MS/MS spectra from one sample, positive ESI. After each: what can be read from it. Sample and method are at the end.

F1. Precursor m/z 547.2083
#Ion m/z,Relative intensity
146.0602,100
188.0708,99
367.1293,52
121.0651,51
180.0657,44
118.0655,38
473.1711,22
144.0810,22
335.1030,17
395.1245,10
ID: C30H31N2O8+; most likely C30H30N2O8 as [M+H]+. No structure assigned. Estimated probability 0.99. Collision energy 27.5.
Annotated peaks: m/z 473.1711 C27H25N2O6+ (loss of C3H6O2) | m/z 395.1245 C21H19N2O6+ (loss of C9H12O2) | m/z 367.1293 C20H19N2O5+ (loss of C10H12O3) | m/z 335.1030 C19H15N2O4+ | m/z 188.0708 C11H10NO2+ | m/z 180.0657 C9H10NO3+ | m/z 146.0602 C9H8NO+ | m/z 144.0810 C10H10N+ | m/z 121.0651 C8H9O+ | m/z 118.0655 C8H8N+

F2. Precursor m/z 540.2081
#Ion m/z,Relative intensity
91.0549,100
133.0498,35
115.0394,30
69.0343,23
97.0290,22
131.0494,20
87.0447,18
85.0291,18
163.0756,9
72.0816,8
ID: C25H34NO12+; most likely C25H30O12 as [M+NH4]+. No structure assigned. Estimated probability 0.98. Collision energy 27.5.
Annotated peaks: m/z 163.0756 C10H11O2+ | m/z 133.0498 C5H9O4+ | m/z 131.0494 C9H7O+ | m/z 115.0394 C5H7O3+ | m/z 97.0290 C5H5O2+ | m/z 91.0549 C7H7+ | m/z 87.0447 C4H7O2+ | m/z 85.0291 C4H5O2+ | m/z 69.0343 C4H5O+

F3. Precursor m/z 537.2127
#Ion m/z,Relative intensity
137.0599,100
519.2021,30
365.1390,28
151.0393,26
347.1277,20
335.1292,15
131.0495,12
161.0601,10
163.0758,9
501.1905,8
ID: Composition C30H33O9+; not identified further. Estimated probability 0.99. Collision energy 27.5.
Annotated peaks: m/z 519.2021 C30H31O8+ (loss of H2O) | m/z 501.1905 C30H29O7+ (loss of 2 H2O) | m/z 365.1390 C22H21O5+ (loss of C8H12O4) | m/z 347.1277 C22H19O4+ (loss of C8H14O5) | m/z 335.1292 C21H19O4+ | m/z 163.0758 C10H11O2+ | m/z 161.0601 C10H9O2+ | m/z 151.0393 C8H7O3+ | m/z 137.0599 C8H9O2+ | m/z 131.0495 C9H7O+

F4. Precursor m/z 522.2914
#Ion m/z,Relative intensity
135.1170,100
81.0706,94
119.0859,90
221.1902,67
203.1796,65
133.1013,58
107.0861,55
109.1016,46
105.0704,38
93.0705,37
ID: Composition C24H44NO11+; not identified further. Estimated probability 0.95. Collision energy 27.5.
Annotated peaks: m/z 221.1902 C15H25O+ | m/z 203.1796 C15H23+ | m/z 135.1170 C10H15+ | m/z 133.1013 C10H13+ | m/z 119.0859 C9H11+ | m/z 109.1016 C8H13+ | m/z 107.0861 C8H11+ | m/z 105.0704 C8H9+ | m/z 93.0705 C7H9+ | m/z 81.0706 C6H9+

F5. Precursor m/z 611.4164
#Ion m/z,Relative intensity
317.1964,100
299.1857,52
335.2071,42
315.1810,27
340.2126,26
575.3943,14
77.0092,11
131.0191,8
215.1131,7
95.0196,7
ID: Not annotated. Collision energy 27.5.

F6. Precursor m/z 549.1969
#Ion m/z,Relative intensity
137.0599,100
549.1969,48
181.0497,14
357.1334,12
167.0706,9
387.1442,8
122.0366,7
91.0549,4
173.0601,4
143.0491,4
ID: Composition C27H33O12+; not identified further. Estimated probability 1.00. Collision energy 27.5.
Annotated peaks: m/z 549.1969 C27H33O12+ precursor | m/z 387.1442 C21H23O7+ (loss of C6H10O5) | m/z 357.1334 C20H21O6+ (loss of C7H12O6) | m/z 181.0497 C9H9O4+ | m/z 167.0706 C9H11O3+ | m/z 137.0599 C8H9O2+ | m/z 91.0549 C7H7+

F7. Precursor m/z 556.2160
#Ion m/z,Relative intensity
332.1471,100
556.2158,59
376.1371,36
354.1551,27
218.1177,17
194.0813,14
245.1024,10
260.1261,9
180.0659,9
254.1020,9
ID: No confident match or formula. Collision energy 27.5.

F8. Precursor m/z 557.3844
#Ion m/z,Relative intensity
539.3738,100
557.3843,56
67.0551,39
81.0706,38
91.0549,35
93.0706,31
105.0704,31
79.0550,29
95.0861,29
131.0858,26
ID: Composition C34H53O6+; not identified further. Estimated probability 1.00. Collision energy 27.5.
Annotated peaks: m/z 557.3843 C34H53O6+ precursor | m/z 539.3738 C34H51O5+ (loss of H2O) | m/z 131.0858 C10H11+ | m/z 105.0704 C8H9+ | m/z 95.0861 C7H11+ | m/z 93.0706 C7H9+ | m/z 91.0549 C7H7+ | m/z 81.0706 C6H9+ | m/z 79.0550 C6H7+ | m/z 67.0551 C5H7+

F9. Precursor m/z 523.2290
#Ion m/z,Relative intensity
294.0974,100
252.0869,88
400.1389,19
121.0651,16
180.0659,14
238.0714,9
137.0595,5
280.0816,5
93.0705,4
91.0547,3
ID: Unassigned. Collision energy 27.5.

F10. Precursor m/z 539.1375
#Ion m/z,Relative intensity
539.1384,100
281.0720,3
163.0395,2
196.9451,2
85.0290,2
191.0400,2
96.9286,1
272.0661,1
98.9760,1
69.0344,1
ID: Not annotated. Collision energy 27.5.

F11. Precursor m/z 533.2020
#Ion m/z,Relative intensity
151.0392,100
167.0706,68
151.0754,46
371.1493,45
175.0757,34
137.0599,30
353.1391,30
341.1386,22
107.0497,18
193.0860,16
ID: Composition C27H33O11+; not identified further. Estimated probability 0.98. Collision energy 27.5.
Annotated peaks: m/z 371.1493 C21H23O6+ (loss of C6H10O5) | m/z 353.1391 C21H21O5+ (loss of C6H12O6) | m/z 341.1386 C20H21O5+ (loss of C7H12O6) | m/z 193.0860 C11H13O3+ | m/z 175.0757 C11H11O2+ | m/z 167.0706 C9H11O3+ | m/z 151.0754 C9H11O2+ | m/z 151.0392 C8H7O3+ | m/z 137.0599 C8H9O2+ | m/z 107.0497 C7H7O+

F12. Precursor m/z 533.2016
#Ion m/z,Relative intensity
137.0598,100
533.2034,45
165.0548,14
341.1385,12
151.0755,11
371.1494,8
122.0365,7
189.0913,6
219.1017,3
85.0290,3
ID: Composition C27H33O11+; not identified further. Estimated probability 0.93. Collision energy 27.5.
Annotated peaks: m/z 533.2034 C27H33O11+ precursor | m/z 371.1494 C21H23O6+ (loss of C6H10O5) | m/z 341.1385 C20H21O5+ (loss of C7H12O6) | m/z 189.0913 C12H13O2+ | m/z 165.0548 C9H9O3+ | m/z 151.0755 C9H11O2+ | m/z 137.0598 C8H9O2+

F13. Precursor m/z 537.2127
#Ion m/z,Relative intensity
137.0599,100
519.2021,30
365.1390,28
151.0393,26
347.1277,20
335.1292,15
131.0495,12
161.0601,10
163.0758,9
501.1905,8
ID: Composition C30H33O9+; not identified further. Estimated probability 0.99. Collision energy 27.5.
Annotated peaks: m/z 519.2021 C30H31O8+ (loss of H2O) | m/z 501.1905 C30H29O7+ (loss of 2 H2O) | m/z 365.1390 C22H21O5+ (loss of C8H12O4) | m/z 347.1277 C22H19O4+ (loss of C8H14O5) | m/z 335.1292 C21H19O4+ | m/z 163.0758 C10H11O2+ | m/z 161.0601 C10H9O2+ | m/z 151.0393 C8H7O3+ | m/z 137.0599 C8H9O2+ | m/z 131.0495 C9H7O+

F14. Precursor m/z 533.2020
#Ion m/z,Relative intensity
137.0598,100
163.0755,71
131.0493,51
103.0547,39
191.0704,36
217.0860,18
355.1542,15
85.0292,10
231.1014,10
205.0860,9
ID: Composition C27H33O11+; not identified further. Estimated probability 0.95. Collision energy 27.5.
Annotated peaks: m/z 355.1542 C21H23O5+ (loss of C6H10O6) | m/z 231.1014 C14H15O3+ | m/z 217.0860 C13H13O3+ | m/z 205.0860 C12H13O3+ | m/z 191.0704 C11H11O3+ | m/z 163.0755 C10H11O2+ | m/z 137.0598 C8H9O2+ | m/z 131.0493 C9H7O+ | m/z 103.0547 C8H7+ | m/z 85.0292 C4H5O2+

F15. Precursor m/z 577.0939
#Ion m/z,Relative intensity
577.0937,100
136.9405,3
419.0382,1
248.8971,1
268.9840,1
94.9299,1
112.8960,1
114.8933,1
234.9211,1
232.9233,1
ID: No confident match or formula. Collision energy 27.5.

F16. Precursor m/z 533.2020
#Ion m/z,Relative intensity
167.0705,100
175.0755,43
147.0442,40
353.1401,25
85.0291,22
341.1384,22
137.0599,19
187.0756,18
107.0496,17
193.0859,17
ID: Composition C27H33O11+; not identified further. Estimated probability 1.00. Collision energy 27.5.
Annotated peaks: m/z 353.1401 C21H21O5+ (loss of C6H12O6) | m/z 341.1384 C20H21O5+ (loss of C7H12O6) | m/z 193.0859 C11H13O3+ | m/z 187.0756 C12H11O2+ | m/z 175.0755 C11H11O2+ | m/z 167.0705 C9H11O3+ | m/z 147.0442 C9H7O2+ | m/z 137.0599 C8H9O2+ | m/z 107.0496 C7H7O+ | m/z 85.0291 C4H5O2+

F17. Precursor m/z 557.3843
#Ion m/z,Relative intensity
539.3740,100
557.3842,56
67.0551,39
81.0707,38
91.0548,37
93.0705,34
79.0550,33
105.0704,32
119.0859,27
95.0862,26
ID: Composition C34H53O6+; not identified further. Estimated probability 1.00. Collision energy 27.5.
Annotated peaks: m/z 557.3842 C34H53O6+ precursor | m/z 539.3740 C34H51O5+ (loss of H2O) | m/z 119.0859 C9H11+ | m/z 105.0704 C8H9+ | m/z 95.0862 C7H11+ | m/z 93.0705 C7H9+ | m/z 91.0548 C7H7+ | m/z 81.0707 C6H9+ | m/z 79.0550 C6H7+ | m/z 67.0551 C5H7+

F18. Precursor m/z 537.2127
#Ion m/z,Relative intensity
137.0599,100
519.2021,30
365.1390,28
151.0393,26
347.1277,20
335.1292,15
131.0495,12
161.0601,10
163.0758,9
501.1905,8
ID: Composition C30H33O9+; not identified further. Estimated probability 0.99. Collision energy 27.5.
Annotated peaks: m/z 519.2021 C30H31O8+ (loss of H2O) | m/z 501.1905 C30H29O7+ (loss of 2 H2O) | m/z 365.1390 C22H21O5+ (loss of C8H12O4) | m/z 347.1277 C22H19O4+ (loss of C8H14O5) | m/z 335.1292 C21H19O4+ | m/z 163.0758 C10H11O2+ | m/z 161.0601 C10H9O2+ | m/z 151.0393 C8H7O3+ | m/z 137.0599 C8H9O2+ | m/z 131.0495 C9H7O+

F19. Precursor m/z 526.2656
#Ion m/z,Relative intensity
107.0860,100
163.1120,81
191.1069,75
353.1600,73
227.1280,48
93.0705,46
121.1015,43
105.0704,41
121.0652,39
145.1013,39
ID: C26H40NO10+; most likely C26H36O10 as [M+NH4]+. No structure assigned. Estimated probability 0.97. Collision energy 27.5.
Annotated peaks: m/z 353.1600 C18H25O7+ (loss of C8H15NO3) | m/z 227.1280 C12H19O4+ | m/z 191.1069 C12H15O2+ | m/z 163.1120 C11H15O+ | m/z 145.1013 C11H13+ | m/z 121.1015 C9H13+ | m/z 121.0652 C8H9O+ | m/z 107.0860 C8H11+ | m/z 105.0704 C8H9+ | m/z 93.0705 C7H9+

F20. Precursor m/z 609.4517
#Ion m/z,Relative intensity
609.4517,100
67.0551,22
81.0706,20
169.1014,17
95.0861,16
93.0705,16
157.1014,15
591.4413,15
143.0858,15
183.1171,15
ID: Composition C39H61O5+; not identified further. Estimated probability 0.95. Collision energy 27.5.
Annotated peaks: m/z 609.4517 C39H61O5+ precursor | m/z 591.4413 C39H59O4+ (loss of H2O) | m/z 183.1171 C14H15+ | m/z 169.1014 C13H13+ | m/z 157.1014 C12H13+ | m/z 143.0858 C11H11+ | m/z 95.0861 C7H11+ | m/z 93.0705 C7H9+ | m/z 81.0706 C6H9+ | m/z 67.0551 C5H7+

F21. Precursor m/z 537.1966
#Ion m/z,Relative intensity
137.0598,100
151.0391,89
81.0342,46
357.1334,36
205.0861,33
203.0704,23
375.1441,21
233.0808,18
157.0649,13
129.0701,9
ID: Composition C26H33O12+; not identified further. Estimated probability 1.00. Collision energy 27.5.
Annotated peaks: m/z 375.1441 C20H23O7+ (loss of C6H10O5) | m/z 357.1334 C20H21O6+ (loss of C6H12O6) | m/z 233.0808 C13H13O4+ | m/z 205.0861 C12H13O3+ | m/z 203.0704 C12H11O3+ | m/z 157.0649 C11H9O+ | m/z 151.0391 C8H7O3+ | m/z 137.0598 C8H9O2+ | m/z 129.0701 C10H9+ | m/z 81.0342 C5H5O+

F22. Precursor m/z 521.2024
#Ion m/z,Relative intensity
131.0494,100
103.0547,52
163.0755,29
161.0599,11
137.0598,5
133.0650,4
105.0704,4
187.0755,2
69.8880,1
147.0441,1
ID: Composition C26H33O11+; not identified further. Estimated probability 1.00. Collision energy 27.5.
Annotated peaks: m/z 163.0755 C10H11O2+ | m/z 161.0599 C10H9O2+ | m/z 137.0598 C8H9O2+ | m/z 133.0650 C9H9O+ | m/z 131.0494 C9H7O+ | m/z 105.0704 C8H9+ | m/z 103.0547 C8H7+

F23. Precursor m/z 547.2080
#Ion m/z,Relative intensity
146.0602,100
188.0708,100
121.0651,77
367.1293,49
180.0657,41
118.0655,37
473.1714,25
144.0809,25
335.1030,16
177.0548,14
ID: C30H31N2O8+; most likely C30H30N2O8 as [M+H]+. No structure assigned. Estimated probability 0.99. Collision energy 27.5.
Annotated peaks: m/z 473.1714 C27H25N2O6+ (loss of C3H6O2) | m/z 367.1293 C20H19N2O5+ (loss of C10H12O3) | m/z 335.1030 C19H15N2O4+ | m/z 188.0708 C11H10NO2+ | m/z 180.0657 C9H10NO3+ | m/z 177.0548 C10H9O3+ | m/z 146.0602 C9H8NO+ | m/z 144.0809 C10H10N+ | m/z 121.0651 C8H9O+ | m/z 118.0655 C8H8N+

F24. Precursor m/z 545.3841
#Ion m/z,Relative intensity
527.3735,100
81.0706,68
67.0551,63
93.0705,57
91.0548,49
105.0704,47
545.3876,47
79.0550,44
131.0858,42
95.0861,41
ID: Composition C33H53O6+; not identified further. Estimated probability 0.94. Collision energy 27.5.
Annotated peaks: m/z 545.3876 C33H53O6+ precursor | m/z 527.3735 C33H51O5+ (loss of H2O) | m/z 131.0858 C10H11+ | m/z 105.0704 C8H9+ | m/z 95.0861 C7H11+ | m/z 93.0705 C7H9+ | m/z 91.0548 C7H7+ | m/z 81.0706 C6H9+ | m/z 79.0550 C6H7+ | m/z 67.0551 C5H7+

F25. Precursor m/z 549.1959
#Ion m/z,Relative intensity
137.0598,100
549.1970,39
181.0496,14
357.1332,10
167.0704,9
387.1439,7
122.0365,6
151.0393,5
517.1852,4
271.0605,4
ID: Composition C27H33O12+; not identified further. Class: Lignan glycosides. Estimated probability 1.00. Collision energy 27.5.
Annotated peaks: m/z 549.1970 C27H33O12+ precursor | m/z 387.1439 C21H23O7+ (loss of C6H10O5) | m/z 357.1332 C20H21O6+ (loss of C7H12O6) | m/z 181.0496 C9H9O4+ | m/z 167.0704 C9H11O3+ | m/z 151.0393 C8H7O3+ | m/z 137.0598 C8H9O2+

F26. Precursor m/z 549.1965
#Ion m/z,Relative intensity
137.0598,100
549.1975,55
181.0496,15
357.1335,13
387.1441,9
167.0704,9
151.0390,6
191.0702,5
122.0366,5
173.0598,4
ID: Composition C27H33O12+; not identified further. Estimated probability 1.00. Collision energy 27.5.
Annotated peaks: m/z 549.1975 C27H33O12+ precursor | m/z 387.1441 C21H23O7+ (loss of C6H10O5) | m/z 357.1335 C20H21O6+ (loss of C7H12O6) | m/z 191.0702 C11H11O3+ | m/z 181.0496 C9H9O4+ | m/z 173.0598 C11H9O2+ | m/z 167.0704 C9H11O3+ | m/z 151.0390 C8H7O3+ | m/z 137.0598 C8H9O2+

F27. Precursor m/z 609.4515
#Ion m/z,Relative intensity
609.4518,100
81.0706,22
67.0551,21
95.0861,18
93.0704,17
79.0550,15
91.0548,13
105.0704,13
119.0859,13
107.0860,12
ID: Composition C39H61O5+; not identified further. Estimated probability 0.95. Collision energy 27.5.
Annotated peaks: m/z 609.4518 C39H61O5+ precursor | m/z 119.0859 C9H11+ | m/z 107.0860 C8H11+ | m/z 105.0704 C8H9+ | m/z 95.0861 C7H11+ | m/z 93.0704 C7H9+ | m/z 91.0548 C7H7+ | m/z 81.0706 C6H9+ | m/z 79.0550 C6H7+ | m/z 67.0551 C5H7+

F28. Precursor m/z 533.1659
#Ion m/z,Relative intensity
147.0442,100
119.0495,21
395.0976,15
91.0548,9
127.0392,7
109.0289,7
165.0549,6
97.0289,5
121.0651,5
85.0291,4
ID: C26H29O12+; most likely C26H28O12 as [M+H]+. No structure assigned. Estimated probability 0.98. Collision energy 27.5.
Annotated peaks: m/z 395.0976 C18H19O10+ (loss of C8H10O2) | m/z 165.0549 C9H9O3+ | m/z 147.0442 C9H7O2+ | m/z 127.0392 C6H7O3+ | m/z 121.0651 C8H9O+ | m/z 119.0495 C8H7O+ | m/z 109.0289 C6H5O2+ | m/z 97.0289 C5H5O2+ | m/z 91.0548 C7H7+ | m/z 85.0291 C4H5O2+

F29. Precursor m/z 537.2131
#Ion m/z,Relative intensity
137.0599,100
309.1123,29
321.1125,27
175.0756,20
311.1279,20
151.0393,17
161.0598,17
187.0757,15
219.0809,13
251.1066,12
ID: Composition C30H33O9+; not identified further. Estimated probability 0.96. Collision energy 27.5.
Annotated peaks: m/z 321.1125 C20H17O4+ | m/z 311.1279 C19H19O4+ | m/z 309.1123 C19H17O4+ | m/z 251.1066 C17H15O2+ | m/z 219.0809 C16H11O+ | m/z 187.0757 C12H11O2+ | m/z 175.0756 C11H11O2+ | m/z 161.0598 C10H9O2+ | m/z 151.0393 C8H7O3+ | m/z 137.0599 C8H9O2+
Candidates, with the chance of each: 0.16 COc1cc(C(O)C(CO)Oc2ccc(C3Oc4c(OC)cc(C=CCO)cc4C3CO)cc2OC)ccc1O as [M+H-H2O]+ | 0.06 COc1cc(C2Oc3c(OC)cc(C4Oc5c(OC)cc(C=CCO)cc5C4CO)cc3C2CO)ccc1O as [M+H]+ | 0.78 other

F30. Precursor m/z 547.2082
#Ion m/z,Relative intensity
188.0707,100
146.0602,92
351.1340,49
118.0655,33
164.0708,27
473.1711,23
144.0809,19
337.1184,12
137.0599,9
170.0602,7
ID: C30H31N2O8+; most likely C30H30N2O8 as [M+H]+. No structure assigned. Estimated probability 0.95. Collision energy 27.5.
Annotated peaks: m/z 473.1711 C27H25N2O6+ (loss of C3H6O2) | m/z 351.1340 C20H19N2O4+ (loss of C10H12O4) | m/z 337.1184 C19H17N2O4+ | m/z 188.0707 C11H10NO2+ | m/z 170.0602 C11H8NO+ | m/z 164.0708 C9H10NO2+ | m/z 146.0602 C9H8NO+ | m/z 144.0809 C10H10N+ | m/z 137.0599 C8H9O2+ | m/z 118.0655 C8H8N+

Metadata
Species named by the depositors: Osmanthus fragrans
MS platform: Q Exactive
Study: Reference metabolome of Osmanthus fragrans, several tissues, redundant spectra removed
